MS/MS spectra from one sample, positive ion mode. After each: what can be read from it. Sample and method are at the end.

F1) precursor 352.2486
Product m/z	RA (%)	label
205.123	100	C13H17O2+
145.101	80	C11H13+
187.112	73	C13H15O+
299.200	67	C20H27O2+ (2 H2O + NH3 lost)
169.101	64	C13H13+
131.086	60	C10H11+
335.186	51
117.070	49	C9H9+
183.117	46	C14H15+
119.086	44	C9H11+
317.213	43
317.175	42
229.122	41
105.070	40	C8H9+
ID: C20H34NO4+; most likely C20H30O4 as [M+NH4]+. No structure assigned. (p = 0.97). Retention time: 9.3 min.

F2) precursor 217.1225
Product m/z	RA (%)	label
217.122	100	C14H17O2+ (precursor)
123.044	62	C7H7O2+ (C7H10 lost)
149.060	38	C9H9O2+ (C5H8 lost)
79.054	32	C6H7+
97.028	28	C5H5O2+
107.085	19	C8H11+
136.052	17	C8H8O2+•
105.070	17	C8H9+
111.044	15	C6H7O2+
91.054	14	C7H7+
133.101	11	C10H13+ (C4H4O2 lost)
151.075	11	C9H11O2+ (C5H6 lost)
147.044	10	C9H7O2+ (C5H10 lost)
174.068	9	C11H10O2+•
ID: Composition C14H17O2+; not identified further. (p = 1.00). Retention time: 9.3 min.

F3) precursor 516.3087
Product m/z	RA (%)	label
184.073	100	C5H15NO4P+
104.107	90	C5H14NO+
86.096	27	C5H12N+
125.000	12	C2H6O4P+
516.308	8	C26H47NO7P+ (precursor)
498.298	4	C26H45NO6P+ (H2O lost)
ID: [M+H]+ of LPC 18:4, C26H46NO7P (rule-based lipid annotation). The chain is known only by its carbons and double bonds. Retention time: 9.3 min.

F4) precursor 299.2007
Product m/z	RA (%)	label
299.201	100	C20H27O2+ (precursor)
137.060	69	C8H9O2+
281.190	29	C20H25O+ (H2O lost)
183.117	28	C14H15+
229.123	28	C15H17O2+ (C5H10 lost)
157.101	27	C12H13+
107.086	25	C8H11+
169.101	25	C13H13+
171.117	24	C13H15+
281.063	24
187.112	23	C13H15O+
119.085	21	C9H11+
145.101	21	C11H13+
197.133	21	C15H17+
ID: Composition C20H27O2+; not identified further. (p = 1.00). Retention time: 9.4 min.

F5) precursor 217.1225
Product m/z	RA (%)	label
217.123	100	C14H17O2+ (precursor)
97.029	53	C5H5O2+
133.101	23	C10H13+ (C4H4O2 lost)
123.044	17	C7H7O2+ (C7H10 lost)
174.068	13	C11H10O2+•
105.070	10	C8H9+
173.060	9	C11H9O2+ (C3H8 lost)
187.076	7	C12H11O2+ (C2H6 lost)
79.055	7	C6H7+
188.083	6	C12H12O2+•
91.054	6	C7H7+
175.076	6	C11H11O2+ (C3H6 lost)
107.086	5	C8H11+
129.070	5	C10H9+ (C4H8O2 lost)
ID: Composition C14H17O2+; not identified further. (p = 1.00). Retention time: 9.5 min.

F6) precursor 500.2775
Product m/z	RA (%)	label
359.259	100	C23H35O3+
91.054	31	C7H7+
93.070	30	C7H9+
79.054	27	C6H7+
131.086	26	C10H11+
119.086	25	C9H11+
81.070	24	C6H9+
95.086	22	C7H11+
105.070	19	C8H9+
117.070	18	C9H9+
107.086	17	C8H11+
129.055	16	C6H9O3+
145.101	14	C11H13+
133.101	14	C10H13+
ID: LPE 20:5, C25H42NO7P, [M+H]+; lysophosphatidylethanolamine by its class-specific fragments. The chain is known only by its carbons and double bonds. Retention time: 9.5 min.

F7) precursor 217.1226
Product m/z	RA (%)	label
217.123	100	C14H17O2+ (precursor)
97.029	37	C5H5O2+
133.101	16	C10H13+ (C4H4O2 lost)
123.044	12	C7H7O2+ (C7H10 lost)
174.068	11	C11H10O2+•
105.070	7	C8H9+
173.060	6	C11H9O2+ (C3H8 lost)
187.075	6	C12H11O2+ (C2H6 lost)
188.083	6	C12H12O2+•
79.054	5	C6H7+
175.075	4	C11H11O2+ (C3H6 lost)
91.054	4	C7H7+
147.044	4	C9H7O2+ (C5H10 lost)
107.086	4	C8H11+
ID: Composition C14H17O2+; not identified further. (p = 1.00). Retention time: 9.6 min.

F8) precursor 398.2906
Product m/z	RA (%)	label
147.117	100	C11H15+
105.070	58	C8H9+
145.101	49	C11H13+
91.054	44	C7H7+
119.086	43	C9H11+
187.112	41	C13H15O+
219.138	40
169.101	35	C13H13+
183.117	34	C14H15+
159.117	33	C12H15+
131.086	31	C10H11+
81.070	30	C6H9+
157.101	27	C12H13+
117.070	25	C9H9+
ID: C22H40NO5+; most likely C22H36O5 as [M+NH4]+. No structure assigned. (p = 0.97). Retention time: 9.6 min.

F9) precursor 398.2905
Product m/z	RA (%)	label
117.070	100	C9H9+
161.096	97	C11H13O+
131.086	86	C10H11+
183.117	83	C14H15+
91.054	78	C7H7+
201.127	77	C14H17O+
133.101	77	C10H13+
145.101	69	C11H13+
157.101	69	C12H13+
159.117	69	C12H15+
169.101	61	C13H13+
119.086	60	C9H11+
93.070	57	C7H9+
105.070	56	C8H9+
ID: Composition C22H40NO5+; not identified further. (p = 1.00). Retention time: 9.7 min.

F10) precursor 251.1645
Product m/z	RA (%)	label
93.070	100	C7H9+
79.054	61	C6H7+
121.101	45	C9H13+
149.096	20	C10H13O+
107.049	10	C7H7O+
131.086	9	C10H11+
91.054	7	C7H7+
145.101	6	C11H13+
107.086	6	C8H11+
83.049	5	C5H7O+
159.117	5	C12H15+ (C3H8O3 lost)
75.044	4	C3H7O2+
105.070	4
117.070	3
ID: Composition C15H23O3+; not identified further. (p = 1.00). Retention time: 9.9 min.

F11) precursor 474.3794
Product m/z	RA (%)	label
474.379	100	C26H52NO6+ (precursor)
236.150	13	C10H22NO5+
331.131	8
429.205	5
100.112	4	C6H14N+
144.102	4	C7H14NO2+
373.142	4
95.086	2	C7H11+
107.086	2	C8H11+
81.070	2	C6H9+
109.101	2	C8H13+
133.101	2	C10H13+
195.122	2
162.113	2	C7H16NO3+
ID: Fragments are those of a lyso-DGTS or lyso-DGTA betaine lipid. Mass fits LDGTS 16:0, C26H51NO6, as [M+H]+. Branching and the place of the chain on the backbone are not determined. Retention time: 9.9 min.

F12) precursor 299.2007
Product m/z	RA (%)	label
299.201	100	C20H27O2+ (precursor)
229.123	33	C15H17O2+ (C5H10 lost)
281.190	26	C20H25O+ (H2O lost)
169.101	25	C13H13+
187.112	23	C13H15O+
183.117	20	C14H15+
171.117	20	C13H15+
185.096	19	C13H13O+
211.112	19	C15H15O+ (C5H12O lost)
157.101	18	C12H13+
131.086	18	C10H11+
117.070	17	C9H9+
97.065	17	C6H9O+
143.086	17	C11H11+
ID: Composition C20H27O2+; not identified further. (p = 1.00). Retention time: 10.0 min.

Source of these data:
Source given for the study: Ocean Environmental Samples
Acquired on: Q Exactive
Method: Q Exactive
Study: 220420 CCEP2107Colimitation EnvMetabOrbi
